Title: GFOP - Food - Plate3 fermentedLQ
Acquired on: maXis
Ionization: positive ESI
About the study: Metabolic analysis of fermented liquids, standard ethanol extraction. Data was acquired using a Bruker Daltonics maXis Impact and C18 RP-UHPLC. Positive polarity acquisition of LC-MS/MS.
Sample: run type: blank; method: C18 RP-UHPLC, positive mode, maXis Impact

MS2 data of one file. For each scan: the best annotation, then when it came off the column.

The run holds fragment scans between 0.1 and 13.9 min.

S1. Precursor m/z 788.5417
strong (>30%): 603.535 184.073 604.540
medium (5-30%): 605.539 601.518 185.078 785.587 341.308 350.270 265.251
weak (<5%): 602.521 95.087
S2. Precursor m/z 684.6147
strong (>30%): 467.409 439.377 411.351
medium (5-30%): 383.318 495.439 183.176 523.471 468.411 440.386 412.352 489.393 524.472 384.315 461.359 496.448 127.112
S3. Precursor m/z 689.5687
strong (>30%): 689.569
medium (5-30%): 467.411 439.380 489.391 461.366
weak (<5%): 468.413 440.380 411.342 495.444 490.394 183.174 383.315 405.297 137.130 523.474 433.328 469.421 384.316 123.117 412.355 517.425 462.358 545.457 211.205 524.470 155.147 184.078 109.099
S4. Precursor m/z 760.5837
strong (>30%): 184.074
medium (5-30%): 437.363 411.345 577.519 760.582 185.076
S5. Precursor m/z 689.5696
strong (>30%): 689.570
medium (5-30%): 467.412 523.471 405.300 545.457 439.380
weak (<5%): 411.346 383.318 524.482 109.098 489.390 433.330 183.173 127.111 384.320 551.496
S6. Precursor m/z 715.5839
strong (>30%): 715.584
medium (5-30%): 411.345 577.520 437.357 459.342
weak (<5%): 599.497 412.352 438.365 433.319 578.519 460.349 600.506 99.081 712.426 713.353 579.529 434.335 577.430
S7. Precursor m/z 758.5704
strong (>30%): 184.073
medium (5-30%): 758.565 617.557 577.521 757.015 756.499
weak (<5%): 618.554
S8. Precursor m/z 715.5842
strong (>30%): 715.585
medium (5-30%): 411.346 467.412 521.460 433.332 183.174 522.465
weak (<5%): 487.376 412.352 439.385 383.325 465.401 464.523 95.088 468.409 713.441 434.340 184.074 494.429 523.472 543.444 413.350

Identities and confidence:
S1 (788.5417): PS 36:2, C42H78NO10P, [M+H]+; phosphatidylserine by its class-specific fragments. Retention time: 554 s.
Assigned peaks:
  95.087 C7H11+
  265.251 C18H33O+
  350.270 C21H36NO3+
  601.518 C39H69O4+
  603.535 C39H71O4+
S2 (684.6147): Lipid: TG 38:0 (C41H78O6, [M+NH4]+). Retention time: 621 s.
Assigned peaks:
  127.112 C8H15O+
  183.176 C12H23O+
  383.318 C23H43O4+
  411.351 C25H47O4+
  439.377 C27H51O4+
  467.409 C29H55O4+
  495.439 C31H59O4+
  523.471 C33H63O4+
  524.472 C32H62NO4+
S3 (689.5687): Ion formula probably C41H78NaO6+. Retention time: 606 s.
Assigned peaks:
  123.117 C9H15+
  183.174 C12H23O+
  211.205 C14H27O+
  405.297 C23H42NaO4+
  411.342 C23H48NaO4+
  433.328 C25H46NaO4+
  489.391 C29H54NaO4+
  495.444 C31H59O4+
  517.425 C31H58NaO4+
  545.457 C33H62NaO4+
  689.569 C41H78NaO6+ (precursor)
S4 (760.5837): phosphatidylcholine; PC 34:1; C42H82NO8P; [M+H]+. Only the total of carbons and double bonds is known. Retention time: 660 s.
Assigned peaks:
  184.074 C5H15NO4P+
  411.345 C25H47O4+
  437.363 C27H49O4+
  577.519 C37H69O4+
  760.582 C42H83NO8P+ (precursor)
S5 (689.5696): Likely formula C41H78O6 ([M+Na]+, ion C41H78NaO6+). Likely class: Glycerolipids. Retention time: 639 s.
Assigned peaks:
  127.111 C8H15O+
  383.318 C23H43O4+
  405.300 C23H42NaO4+
  433.330 C25H46NaO4+
  489.390 C29H54NaO4+
  545.457 C33H62NaO4+
  689.570 C41H78NaO6+ (precursor)
S6 (715.5839): Likely formula C43H80O6 ([M+Na]+, ion C43H80NaO6+). Retention time: 665 s.
Assigned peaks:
  99.081 C6H11O+
  437.357 C25H50NaO4+
  459.342 C27H48NaO4+
  579.529 C35H72NaO4+
  599.497 C37H68NaO4+
  715.584 C43H80NaO6+ (precursor)
S7 (758.5704): Precursor ion composition C42H81NO8P+; no structure assigned. Retention time: 598 s.
Assigned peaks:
  184.073 C5H15NO4P+
  577.521 C37H69O4+
  618.554 C36H77NO4P+
  758.565 C42H81NO8P+ (precursor)
S8 (715.5842): Likely formula C43H80O6 ([M+Na]+, ion C43H80NaO6+). Retention time: 637 s.
Assigned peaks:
  183.174 C12H23O+
  487.376 C29H52NaO4+
  521.460 C33H61O4+
  715.585 C43H80NaO6+ (precursor)
